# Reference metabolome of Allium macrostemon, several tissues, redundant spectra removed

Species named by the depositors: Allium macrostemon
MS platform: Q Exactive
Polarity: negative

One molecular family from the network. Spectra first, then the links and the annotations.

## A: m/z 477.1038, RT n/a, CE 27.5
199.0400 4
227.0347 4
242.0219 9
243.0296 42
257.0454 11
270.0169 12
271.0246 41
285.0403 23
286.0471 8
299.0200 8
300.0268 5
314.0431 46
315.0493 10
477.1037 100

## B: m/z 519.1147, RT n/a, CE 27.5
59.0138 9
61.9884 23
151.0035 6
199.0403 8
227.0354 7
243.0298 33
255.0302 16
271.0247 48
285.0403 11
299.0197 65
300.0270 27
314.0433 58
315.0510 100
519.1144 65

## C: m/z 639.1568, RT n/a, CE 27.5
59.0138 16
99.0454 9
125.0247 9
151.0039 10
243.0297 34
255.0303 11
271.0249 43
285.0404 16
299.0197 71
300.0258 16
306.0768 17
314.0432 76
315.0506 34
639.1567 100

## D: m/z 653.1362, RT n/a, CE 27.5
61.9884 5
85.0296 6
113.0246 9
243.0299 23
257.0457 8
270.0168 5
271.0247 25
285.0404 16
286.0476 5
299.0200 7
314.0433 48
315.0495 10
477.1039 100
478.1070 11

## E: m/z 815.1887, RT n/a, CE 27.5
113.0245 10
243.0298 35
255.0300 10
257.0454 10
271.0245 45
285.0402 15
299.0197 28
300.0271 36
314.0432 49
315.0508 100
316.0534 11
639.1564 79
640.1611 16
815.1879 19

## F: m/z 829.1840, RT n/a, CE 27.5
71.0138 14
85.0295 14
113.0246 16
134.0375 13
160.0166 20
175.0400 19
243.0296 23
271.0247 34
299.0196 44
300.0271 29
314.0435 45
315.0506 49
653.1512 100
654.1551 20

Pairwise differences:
B vs A: delta m/z 42.0109, +C2H2O
C vs A: delta m/z 162.0530, +C6H10O5
E vs B: delta m/z 296.0740, +C10H16O10
F vs B: delta m/z 310.0693, +C14H14O8
E vs D: delta m/z 162.0525, +C6H10O5

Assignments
A: [M-H]- of Isorhamnetin-3-O-glucoside (C22H22O12); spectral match. COc1cc(-c2oc3cc(O)cc(O)c3c(=O)c2OC2OC(CO)C(O)C(O)C2O)ccc1O Isomers are not excluded. Compound class: Flavonoids.
B: Ion formula C24H23O13-; adduct and structure open.
C: Ion formula C28H31O17-; adduct and structure open. Class: Flavonoids. Confidence 1.00.
E: Likely formula C34H40O23 ([M-H]-, ion C34H39O23-). Class: Flavonoids.
F: Likely formula C38H38O21 ([M-H]-, ion C38H37O21-). Class: Flavonoids.
D: Peaks explained: 477.1039 C22H21O12-, 285.0404 C15H9O6-, 243.0299 C13H7O5-. Likely formula C28H30O18 ([M-H]-, ion C28H29O18-). Class: Flavonoids. Confidence 0.99.
